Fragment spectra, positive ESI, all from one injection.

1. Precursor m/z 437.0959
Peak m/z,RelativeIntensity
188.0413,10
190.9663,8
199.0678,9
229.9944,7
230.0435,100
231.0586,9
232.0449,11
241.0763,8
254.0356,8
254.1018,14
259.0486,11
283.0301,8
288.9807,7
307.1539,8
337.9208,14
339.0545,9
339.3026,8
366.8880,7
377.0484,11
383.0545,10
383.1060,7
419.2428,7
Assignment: Likely formula C10H9NO4 ([2M+Na]+, ion C20H18N2NaO8+). This ion alone may not settle the call. Estimated probability 0.91. Retention time: 1.0 min.
Assigned peaks: m/z 259.0486 C14H8N2NaO2+; m/z 241.0763 C17H9N2+; m/z 232.0449 C8H10NO7+; m/z 230.0435 C10H9NNaO4+; m/z 229.9944 C7H4NO8+; m/z 188.0413 C3H10NO8+

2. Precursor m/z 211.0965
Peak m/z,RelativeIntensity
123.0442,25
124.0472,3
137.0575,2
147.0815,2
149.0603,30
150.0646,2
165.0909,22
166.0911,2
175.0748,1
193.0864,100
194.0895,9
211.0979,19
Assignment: Likely formula C11H14O4 ([M+H]+, ion C11H15O4+). Estimated probability 1.00. Retention time: 2.7 min.
Chance of each structure for C11H14O4 [M+H]+: 42% O=C(O)CCCCc1cc(O)cc(O)c1; 8% 5-34DiHydroxyPhenylValeric acid, O=C(O)CCCCc1ccc(O)c(O)c1; 50% other
Assigned peaks: m/z 211.0979 precursor; m/z 193.0864 C11H13O3+ (H2O lost); m/z 165.0909 C10H13O2+ (CH2O2 lost); m/z 149.0603 C9H9O2+ (C2H6O2 lost); m/z 123.0442 C7H7O2+ (C4H8O2 lost)

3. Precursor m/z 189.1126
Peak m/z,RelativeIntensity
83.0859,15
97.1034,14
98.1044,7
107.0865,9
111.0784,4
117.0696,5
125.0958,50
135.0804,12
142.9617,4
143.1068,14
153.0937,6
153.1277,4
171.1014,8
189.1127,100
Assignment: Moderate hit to Azelaic acid, O=C(O)CCCCCCCC(=O)O; C9H16O4 as [M+H]+. The formula is firmer than the structure. Shorthand FA 9:1;O2. Class: Lipids and lipid-like molecules / Fatty Acyls. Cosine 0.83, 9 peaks. Retention time: 3.1 min.
Assigned peaks: m/z 189.1127 precursor; m/z 171.1014 C9H15O3+ (H2O lost); m/z 143.1068 C8H15O2+ (CH2O2 lost); m/z 135.0804 C9H11O+ (3 H2O lost); m/z 125.0958 C8H13O+ (CH2O2 + H2O lost); m/z 107.0865 C8H11+ (CH6O4 lost); m/z 83.0859 C6H11+

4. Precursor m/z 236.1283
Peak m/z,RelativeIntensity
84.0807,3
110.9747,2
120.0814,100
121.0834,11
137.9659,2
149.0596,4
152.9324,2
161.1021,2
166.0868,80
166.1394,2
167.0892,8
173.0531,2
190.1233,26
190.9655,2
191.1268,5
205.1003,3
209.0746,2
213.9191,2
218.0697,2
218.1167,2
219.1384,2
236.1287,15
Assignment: [M+H]+ of Phe-C4:0 (C13H17NO3); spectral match. CCCC(=O)NC(Cc1ccccc1)C(=O)O. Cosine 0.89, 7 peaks. Retention time: 3.5 min.
Assigned peaks: m/z 236.1287 precursor; m/z 190.1233 C12H16NO+ (CH2O2 lost); m/z 166.0868 C9H12NO2+ (C4H6O lost); m/z 149.0596 C9H9O2+ (C4H9NO lost); m/z 120.0814 C8H10N+ phenylalanine immonium

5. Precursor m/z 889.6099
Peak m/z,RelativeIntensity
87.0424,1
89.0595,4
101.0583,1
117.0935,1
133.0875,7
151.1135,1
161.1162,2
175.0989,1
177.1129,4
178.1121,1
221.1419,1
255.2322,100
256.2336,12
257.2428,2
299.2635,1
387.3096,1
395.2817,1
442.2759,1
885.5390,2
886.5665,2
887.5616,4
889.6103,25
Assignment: Ion formula C44H89O17+; adduct and structure open. This ion alone may not settle the call. Estimated probability 0.91. Retention time: 6.8 min.
Assigned peaks: m/z 889.6103 precursor; m/z 255.2322 C16H31O2+

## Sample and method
Sample origin: Homo sapiens
Instrument: maXis impact HD
Study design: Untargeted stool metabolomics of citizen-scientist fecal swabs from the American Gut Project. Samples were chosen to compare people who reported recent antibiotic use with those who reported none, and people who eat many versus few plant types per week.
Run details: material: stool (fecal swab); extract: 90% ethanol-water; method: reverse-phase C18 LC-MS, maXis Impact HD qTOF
Title: American Gut Phase 1 - Metabolomics
